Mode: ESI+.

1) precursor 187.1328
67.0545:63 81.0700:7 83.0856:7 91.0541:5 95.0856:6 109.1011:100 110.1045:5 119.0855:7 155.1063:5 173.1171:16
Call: Ion C10H19O3+, likely [M+H]+ of C10H18O3; structure open. Elutes at 392 s.
Peak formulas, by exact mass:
- 67.0545: C5H7+
- 81.0700: C6H9+
- 83.0856: C6H11+
- 91.0541: C7H7+
- 95.0856: C7H11+
- 109.1011: C8H13+
- 119.0855: C9H11+
- 155.1063: C9H15O2+
- 173.1171: C9H17O3+
Structure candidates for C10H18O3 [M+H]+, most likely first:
- Methyl 9-oxononanoate, COC(=O)CCCCCCCC=O, p=0.19
- not listed, p=0.81

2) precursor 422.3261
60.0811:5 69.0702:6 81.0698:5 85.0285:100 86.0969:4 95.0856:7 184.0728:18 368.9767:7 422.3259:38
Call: Composition C25H44NO4+; not identified further. Class: Fatty Acyls. Elutes at 375 s.
Peak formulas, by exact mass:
- 60.0811: C3H10N+
- 69.0702: C5H9+
- 81.0698: C6H9+
- 85.0285: C4H5O2+
- 95.0856: C7H11+
- 184.0728: C9H12O4+•
- 422.3259: C25H44NO4+ precursor

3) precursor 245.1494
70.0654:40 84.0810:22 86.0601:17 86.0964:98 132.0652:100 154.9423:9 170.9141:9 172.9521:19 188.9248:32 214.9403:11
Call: Ion C11H21N2O4+, likely [M+H]+ of C11H20N2O4; structure open. Class: Carboxylic acids and derivatives. Elutes at 25 s.
Peak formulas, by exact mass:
- 70.0654: C4H8N+
- 84.0810: C5H10N+
- 86.0601: C4H8NO+
- 86.0964: C5H12N+
- 132.0652: C5H10NO3+
Structure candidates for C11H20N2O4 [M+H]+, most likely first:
- CC(C)CC(N)C(=O)N1CC(O)CC1C(=O)O, p=0.27
- isoleucyl-hydroxyproline, CCC(C)C(N)C(=O)N1CC(O)CC1C(=O)O, p=0.22
- not listed, p=0.51

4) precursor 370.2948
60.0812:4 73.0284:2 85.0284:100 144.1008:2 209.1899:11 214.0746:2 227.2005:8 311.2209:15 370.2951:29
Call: Lipid: CAR 14:1 (C21H39NO4, [M+H]+). Elutes at 348 s.
Peak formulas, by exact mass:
- 85.0284: C4H5O2+
- 209.1899: C14H25O+
- 227.2005: C14H27O2+
- 311.2209: C18H31O4+
- 370.2951: C21H40NO4+ precursor

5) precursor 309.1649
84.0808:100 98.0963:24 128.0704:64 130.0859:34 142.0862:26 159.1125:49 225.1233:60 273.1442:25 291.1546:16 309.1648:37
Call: C12H24N2O7, [M+H]+: fructosyl-lysine or an isomer (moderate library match). NC(CCCCNCC(=O)C(O)C(O)C(O)CO)C(=O)O. Belongs to Organic acids and derivatives / Carboxylic acids and derivatives. Elutes at 18 s.
Peak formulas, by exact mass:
- 84.0808: C5H10N+
- 98.0963: C6H12N+
- 128.0704: C6H10NO2+
- 130.0859: C6H12NO2+
- 159.1125: C7H15N2O2+
- 225.1233: C11H17N2O3+
- 273.1442: C12H21N2O5+
- 291.1546: C12H23N2O6+
- 309.1648: C12H25N2O7+ precursor

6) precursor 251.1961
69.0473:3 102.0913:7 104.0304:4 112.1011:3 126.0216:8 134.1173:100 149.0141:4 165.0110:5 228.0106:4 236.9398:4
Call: Composition C11H27N2O4+; not identified further. Class: Carboxylic acids and derivatives. Elutes at 17 s.
Peak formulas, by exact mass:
- 102.0913: C5H12NO+
- 134.1173: C6H16NO2+
Structure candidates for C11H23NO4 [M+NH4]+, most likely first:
- tert-butyl N,N-bis(2-methoxyethyl)carbamate, COCCN(CCOC)C(=O)OC(C)(C)C, p=0.31
- not listed, p=0.69

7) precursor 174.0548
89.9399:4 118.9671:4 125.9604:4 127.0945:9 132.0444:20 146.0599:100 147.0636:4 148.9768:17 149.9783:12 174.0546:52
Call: Composition C10H8NO2+; not identified further. Elutes at 81 s.
Peak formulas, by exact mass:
- 132.0444: C8H6NO+
- 146.0599: C9H8NO+
- 174.0546: C10H8NO2+ precursor

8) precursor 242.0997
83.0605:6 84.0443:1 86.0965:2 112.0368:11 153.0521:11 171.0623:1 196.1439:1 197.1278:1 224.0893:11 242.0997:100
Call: pantothenic acid, C9H17NO5, [M+Na]+, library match (level 2). SMILES CC(C)(CO)C(O)C(=O)NCCC(=O)O. Compound class: Organooxygen compounds. Elutes at 32 s.
Peak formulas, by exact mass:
- 112.0368: C3H7NNaO2+
- 153.0521: C6H10NaO3+
- 171.0623: C6H12NaO4+
- 224.0893: C9H15NNaO4+
- 242.0997: C9H17NNaO5+ precursor

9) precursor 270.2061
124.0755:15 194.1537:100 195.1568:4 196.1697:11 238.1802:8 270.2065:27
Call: Best ion formula, uncertain: C15H28NO3+. Elutes at 179 s.
Peak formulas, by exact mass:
- 124.0755: C7H10NO+
- 194.1537: C12H20NO+
- 196.1697: C12H22NO+
- 238.1802: C14H24NO2+
- 270.2065: C15H28NO3+ precursor

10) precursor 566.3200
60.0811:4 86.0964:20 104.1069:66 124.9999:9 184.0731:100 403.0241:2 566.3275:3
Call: Composition C28H50NNaO7P+; not identified further. Class: Glycerophospholipids. Elutes at 301 s.
Peak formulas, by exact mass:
- 86.0964: C5H12N+
- 104.1069: C5H14NO+
- 566.3275: C28H50NNaO7P+ precursor

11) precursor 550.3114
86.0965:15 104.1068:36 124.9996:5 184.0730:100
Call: Composition C26H49NO9P+; not identified further. Class: Glycerophospholipids. Elutes at 279 s.
Peak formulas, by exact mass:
- 86.0965: C5H12N+
- 104.1068: C5H14NO+
- 124.9996: C2H6O4P+
- 184.0730: C5H15NO4P+

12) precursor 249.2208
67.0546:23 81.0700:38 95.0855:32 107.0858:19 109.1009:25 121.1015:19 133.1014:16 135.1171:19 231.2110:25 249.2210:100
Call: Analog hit: FA 16:1 | [M+H-H2O]+ | delta +12.0000 | +C. Ion formula C17H29O+. The formula is firmer than the structure. Elutes at 388 s.
Peak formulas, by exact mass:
- 67.0546: C5H7+
- 81.0700: C6H9+
- 95.0855: C7H11+
- 107.0858: C8H11+
- 109.1009: C8H13+
- 121.1015: C9H13+
- 133.1014: C10H13+
- 135.1171: C10H15+
- 231.2110: C17H27+
- 249.2210: C17H29O+ precursor

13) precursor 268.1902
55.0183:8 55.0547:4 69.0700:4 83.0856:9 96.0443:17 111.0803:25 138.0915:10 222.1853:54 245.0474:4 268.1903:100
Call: Ion C15H26NO3+, likely [M+H]+ of C15H25NO3; structure open. Class: Carboxylic acids and derivatives. Elutes at 326 s.
Peak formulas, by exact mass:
- 55.0183: C3H3O+
- 55.0547: C4H7+
- 69.0700: C5H9+
- 83.0856: C6H11+
- 96.0443: C5H6NO+
- 111.0803: C7H11O+
- 138.0915: C8H12NO+
- 222.1853: C14H24NO+
- 268.1903: C15H26NO3+ precursor

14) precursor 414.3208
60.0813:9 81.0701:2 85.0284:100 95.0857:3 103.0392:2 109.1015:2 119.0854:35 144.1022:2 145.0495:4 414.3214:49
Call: Level 3: CAR 16:1;O | C23H43NO5 | [M+H]+. Elutes at 328 s.
Peak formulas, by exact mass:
- 60.0813: C3H10N+
- 85.0284: C4H5O2+
- 119.0854: C9H11+
- 145.0495: C6H9O4+
- 414.3214: C23H44NO5+ precursor

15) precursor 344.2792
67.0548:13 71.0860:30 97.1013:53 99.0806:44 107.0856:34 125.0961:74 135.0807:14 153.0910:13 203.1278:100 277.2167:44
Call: Best ion formula, uncertain: C19H38NO4+. Elutes at 372 s.
Peak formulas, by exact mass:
- 67.0548: C5H7+
- 71.0860: C5H11+
- 97.1013: C7H13+
- 99.0806: C6H11O+
- 107.0856: C8H11+
- 125.0961: C8H13O+
- 135.0807: C9H11O+
- 153.0910: C9H13O2+
- 203.1278: C10H19O4+
- 277.2167: C18H29O2+

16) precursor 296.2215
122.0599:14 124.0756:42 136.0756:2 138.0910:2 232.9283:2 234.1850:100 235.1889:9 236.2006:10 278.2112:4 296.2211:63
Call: Best ion formula, uncertain: C17H30NO3+. Elutes at 211 s.
Peak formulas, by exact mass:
- 122.0599: C7H8NO+
- 124.0756: C7H10NO+
- 234.1850: C15H24NO+
- 236.2006: C15H26NO+
- 296.2211: C17H30NO3+ precursor

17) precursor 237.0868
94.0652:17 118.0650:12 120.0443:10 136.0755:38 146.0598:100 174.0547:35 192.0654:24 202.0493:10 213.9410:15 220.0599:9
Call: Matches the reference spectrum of Formylkynurenine. Formula C11H12N2O4, ion [M+H]+, structure NC(CC(=O)c1ccccc1NC=O)C(=O)O. Class: Organic oxygen compounds / Organooxygen compounds. Elutes at 28 s.
Peak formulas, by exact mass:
- 94.0652: C6H8N+
- 118.0650: C8H8N+
- 120.0443: C7H6NO+
- 136.0755: C8H10NO+
- 146.0598: C9H8NO+
- 174.0547: C10H8NO2+
- 192.0654: C10H10NO3+
- 202.0493: C11H8NO3+
- 220.0599: C11H10NO4+

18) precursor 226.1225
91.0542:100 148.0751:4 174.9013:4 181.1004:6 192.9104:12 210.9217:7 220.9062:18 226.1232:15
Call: Composition C15H16NO+; not identified further. Elutes at 301 s.
Peak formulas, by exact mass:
- 91.0542: C7H7+
- 181.1004: C14H13+
- 226.1232: C15H16NO+ precursor

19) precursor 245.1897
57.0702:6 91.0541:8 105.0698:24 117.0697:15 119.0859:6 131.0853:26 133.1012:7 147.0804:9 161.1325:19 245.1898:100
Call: Composition C17H25O+; not identified further. Elutes at 346 s.
Peak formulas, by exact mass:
- 57.0702: C4H9+
- 91.0541: C7H7+
- 105.0698: C8H9+
- 117.0697: C9H9+
- 119.0859: C9H11+
- 131.0853: C10H11+
- 133.1012: C10H13+
- 147.0804: C10H11O+
- 161.1325: C12H17+
- 245.1898: C17H25O+ precursor
Structure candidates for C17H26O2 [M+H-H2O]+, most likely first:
- 5-(4-hexylphenyl)pentanoic acid, CCCCCCc1ccc(CCCCC(=O)O)cc1, p=0.06
- 6-(4-pentylphenyl)hexanoic acid, CCCCCc1ccc(CCCCCC(=O)O)cc1, p=0.05
- not listed, p=0.89

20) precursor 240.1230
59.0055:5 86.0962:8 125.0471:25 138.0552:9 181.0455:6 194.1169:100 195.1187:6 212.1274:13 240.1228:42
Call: Ion C12H18NO4+, likely [M+H]+ of C12H17NO4; structure open. Class: Carboxylic acids and derivatives. Elutes at 175 s.
Peak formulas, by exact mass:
- 86.0962: C5H12N+
- 125.0471: C6H7NO2+•
- 138.0552: C7H8NO2+
- 194.1169: C11H16NO2+
- 212.1274: C11H18NO3+
- 240.1228: C12H18NO4+ precursor
Structure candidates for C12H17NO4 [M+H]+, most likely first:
- CC(C)CC(Nc1ccc(O)c(O)c1)C(=O)O (in silico), p=0.16
- not listed, p=0.84

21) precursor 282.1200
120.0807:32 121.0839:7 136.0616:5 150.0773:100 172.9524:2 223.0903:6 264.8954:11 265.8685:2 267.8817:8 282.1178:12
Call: Composition C11H16N5O4+; not identified further. Class: Purine nucleosides. Elutes at 26 s.
Peak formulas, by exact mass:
- 120.0807: C8H10N+
- 136.0616: C5H6N5+
- 150.0773: C6H8N5+
- 282.1178: C11H16N5O4+ precursor

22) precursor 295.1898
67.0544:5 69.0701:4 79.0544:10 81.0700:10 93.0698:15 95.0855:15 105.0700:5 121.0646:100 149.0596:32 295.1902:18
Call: Composition C17H27O4+; not identified further. Elutes at 323 s.
Peak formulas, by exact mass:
- 67.0544: C5H7+
- 69.0701: C5H9+
- 79.0544: C6H7+
- 81.0700: C6H9+
- 93.0698: C7H9+
- 95.0855: C7H11+
- 105.0700: C8H9+
- 121.0646: C8H9O+
- 149.0596: C9H9O2+
- 295.1902: C17H27O4+ precursor

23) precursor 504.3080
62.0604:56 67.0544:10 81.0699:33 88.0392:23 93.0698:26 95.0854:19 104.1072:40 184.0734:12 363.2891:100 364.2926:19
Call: Composition C25H47NO7P+; not identified further. Class: Glycerophospholipids. Elutes at 371 s.
Peak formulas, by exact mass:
- 62.0604: C2H8NO+
- 67.0544: C5H7+
- 81.0699: C6H9+
- 88.0392: C3H6NO2+
- 93.0698: C7H9+
- 95.0854: C7H11+
- 104.1072: C5H14NO+
- 184.0734: C5H15NO4P+
- 363.2891: C23H39O3+

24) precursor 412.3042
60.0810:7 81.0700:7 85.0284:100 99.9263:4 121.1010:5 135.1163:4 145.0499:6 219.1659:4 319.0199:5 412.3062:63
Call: acylcarnitine; CAR 16:2;O; C23H41NO5; [M+H]+. Elutes at 313 s.
Peak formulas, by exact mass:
- 60.0810: C3H10N+
- 81.0700: C6H9+
- 85.0284: C4H5O2+
- 121.1010: C9H13+
- 145.0499: C6H9O4+
- 412.3062: C23H42NO5+ precursor

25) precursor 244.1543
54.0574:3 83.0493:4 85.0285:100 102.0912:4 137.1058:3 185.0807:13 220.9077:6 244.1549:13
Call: Composition C12H22NO4+; not identified further. Class: Fatty Acyls. Elutes at 65 s.
Peak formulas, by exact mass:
- 83.0493: C5H7O+
- 85.0285: C4H5O2+
- 185.0807: C9H13O4+
- 244.1549: C12H22NO4+ precursor

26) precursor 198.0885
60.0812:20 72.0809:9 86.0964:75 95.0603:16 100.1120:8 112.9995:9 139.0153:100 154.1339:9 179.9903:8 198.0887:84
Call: Composition C6H17NO4P+; not identified further. Elutes at 24 s.
Peak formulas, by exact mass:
- 60.0812: C3H10N+
- 72.0809: C4H10N+
- 86.0964: C5H12N+
- 100.1120: C6H14N+
- 112.9995: CH6O4P+
- 139.0153: C3H8O4P+
- 198.0887: C6H17NO4P+ precursor
Structure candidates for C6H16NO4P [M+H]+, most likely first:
- 2-[hydroxy(methoxy)phosphoryl]oxyethyl-trimethylazanium, COP(=O)([O-])OCC[N+](C)(C)C, p=0.17
- not listed, p=0.83

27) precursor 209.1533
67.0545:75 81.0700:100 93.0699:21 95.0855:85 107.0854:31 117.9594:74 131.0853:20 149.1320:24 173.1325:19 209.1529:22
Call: Composition C13H21O2+; not identified further. Elutes at 378 s.
Peak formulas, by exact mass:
- 67.0545: C5H7+
- 81.0700: C6H9+
- 93.0699: C7H9+
- 95.0855: C7H11+
- 107.0854: C8H11+
- 131.0853: C10H11+
- 149.1320: C11H17+
- 173.1325: C13H17+
- 209.1529: C13H21O2+ precursor

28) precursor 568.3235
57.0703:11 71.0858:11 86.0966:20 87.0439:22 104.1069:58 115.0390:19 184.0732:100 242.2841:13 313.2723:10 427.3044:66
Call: Composition C26H51NO10P+; not identified further. Class: Glycerophospholipids. Elutes at 382 s.
Peak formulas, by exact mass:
- 57.0703: C4H9+
- 71.0858: C5H11+
- 86.0966: C5H12N+
- 87.0439: C4H7O2+
- 104.1069: C5H14NO+
- 115.0390: C5H7O3+
- 184.0732: C5H15NO4P+
- 242.2841: C16H36N+
- 313.2723: C19H37O3+
- 427.3044: C24H43O6+

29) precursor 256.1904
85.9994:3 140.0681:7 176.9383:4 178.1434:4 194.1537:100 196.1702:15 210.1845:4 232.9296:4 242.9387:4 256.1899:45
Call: Formula C14H25NO3 ([M+H]+), rings plus double bonds: 3. No structure assigned. Elutes at 119 s.
Peak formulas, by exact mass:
- 194.1537: C12H20NO+
- 196.1702: C12H22NO+
- 210.1845: C13H24NO+
- 256.1899: C14H26NO3+ precursor

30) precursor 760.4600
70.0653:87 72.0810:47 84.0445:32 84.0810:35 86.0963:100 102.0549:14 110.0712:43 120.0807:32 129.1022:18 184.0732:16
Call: Composition C38H62N7O9+; not identified further. Elutes at 301 s.
Peak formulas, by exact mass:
- 70.0653: C4H8N+
- 72.0810: C4H10N+
- 84.0445: C4H6NO+
- 84.0810: C5H10N+
- 86.0963: C5H12N+
- 102.0549: C4H8NO2+
- 110.0712: C5H8N3+
- 120.0807: C8H10N+
- 129.1022: C6H13N2O+
- 184.0732: C9H12O4+•

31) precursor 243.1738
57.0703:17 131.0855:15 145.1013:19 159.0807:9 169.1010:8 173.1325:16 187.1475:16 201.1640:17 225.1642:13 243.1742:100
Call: Composition C17H23O+; not identified further. Elutes at 351 s.
Peak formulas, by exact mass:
- 57.0703: C4H9+
- 131.0855: C10H11+
- 145.1013: C11H13+
- 159.0807: C11H11O+
- 169.1010: C13H13+
- 173.1325: C13H17+
- 187.1475: C14H19+
- 201.1640: C15H21+
- 225.1642: C17H21+
- 243.1742: C17H23O+ precursor

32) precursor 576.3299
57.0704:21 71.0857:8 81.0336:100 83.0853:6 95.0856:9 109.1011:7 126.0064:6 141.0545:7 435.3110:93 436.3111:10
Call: Composition C28H51NO9P+; not identified further. Class: Glycerophospholipids. Elutes at 386 s.
Peak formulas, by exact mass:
- 57.0704: C4H9+
- 71.0857: C5H11+
- 81.0336: C5H5O+
- 83.0853: C6H11+
- 95.0856: C7H11+
- 109.1011: C8H13+
- 141.0545: C7H9O3+
- 435.3110: C26H43O5+

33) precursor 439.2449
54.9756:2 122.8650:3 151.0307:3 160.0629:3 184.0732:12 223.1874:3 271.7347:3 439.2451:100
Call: No confident match or formula. Elutes at 366 s.

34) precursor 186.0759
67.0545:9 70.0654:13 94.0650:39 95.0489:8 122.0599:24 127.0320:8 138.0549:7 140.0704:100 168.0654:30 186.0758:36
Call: Ion C8H12NO4+, likely [M+H]+ of C8H11NO4; structure open. Class: Carboxylic acids and derivatives. Elutes at 22 s.
Peak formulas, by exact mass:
- 67.0545: C5H7+
- 70.0654: C4H8N+
- 94.0650: C6H8N+
- 95.0489: C6H7O+
- 122.0599: C7H8NO+
- 138.0549: C7H8NO2+
- 140.0704: C7H10NO2+
- 168.0654: C8H10NO3+
- 186.0758: C8H12NO4+ precursor
Structure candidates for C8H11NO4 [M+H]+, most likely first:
- 2-aminooct-4-ynedioic acid, NC(CC#CCCC(=O)O)C(=O)O, p=0.21
- 3-[(E)-2-carboxyethenyl]pyrrolidine-2-carboxylic acid, O=C(O)C=CC1CCNC1C(=O)O, p=0.04
- 2-amino-4-prop-1-ynylpentanedioic acid, CC#CC(CC(N)C(=O)O)C(=O)O, p=0.04
- not listed, p=0.71

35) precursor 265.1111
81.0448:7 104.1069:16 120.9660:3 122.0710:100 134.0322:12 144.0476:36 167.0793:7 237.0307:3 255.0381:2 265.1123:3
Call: Composition C12H17N4OS+; not identified further. Class: Diazines. Elutes at 15 s.
Peak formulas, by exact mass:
- 81.0448: C4H5N2+
- 122.0710: C6H8N3+
- 144.0476: C6H10NOS+
- 265.1123: C12H17N4OS+ precursor

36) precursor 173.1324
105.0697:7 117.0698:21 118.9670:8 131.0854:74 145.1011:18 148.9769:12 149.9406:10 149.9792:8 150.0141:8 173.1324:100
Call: Composition C13H17+; not identified further. Elutes at 378 s.
Peak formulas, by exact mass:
- 105.0697: C8H9+
- 117.0698: C9H9+
- 131.0854: C10H11+
- 145.1011: C11H13+
- 173.1324: C13H17+ precursor

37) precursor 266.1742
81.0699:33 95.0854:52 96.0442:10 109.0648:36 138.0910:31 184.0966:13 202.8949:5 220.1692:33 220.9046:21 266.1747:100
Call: Composition C15H24NO3+; not identified further. Elutes at 312 s.
Peak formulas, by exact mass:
- 81.0699: C6H9+
- 95.0854: C7H11+
- 96.0442: C5H6NO+
- 109.0648: C7H9O+
- 138.0910: C8H12NO+
- 184.0966: C9H14NO3+
- 220.1692: C14H22NO+
- 266.1747: C15H24NO3+ precursor

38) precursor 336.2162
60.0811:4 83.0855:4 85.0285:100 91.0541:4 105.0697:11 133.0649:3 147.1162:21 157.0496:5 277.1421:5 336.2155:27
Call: Composition C19H30NO4+; not identified further. Class: Fatty Acyls. Elutes at 235 s.
Peak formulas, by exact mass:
- 60.0811: C3H10N+
- 85.0285: C4H5O2+
- 91.0541: C7H7+
- 105.0697: C8H9+
- 147.1162: C11H15+
- 157.0496: C7H9O4+
- 336.2155: C19H30NO4+ precursor

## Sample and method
Species: Mus musculus
Instrument: Q Exactive
Preparation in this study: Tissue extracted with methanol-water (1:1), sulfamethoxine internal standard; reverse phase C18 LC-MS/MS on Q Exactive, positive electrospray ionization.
Extract: methanol-water (1:1)
Material: kidney
Method: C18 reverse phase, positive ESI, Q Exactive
Sex: female
Title: ABX 3D Mouse Plates 17-21
Tags: Antibiotics, mouse models
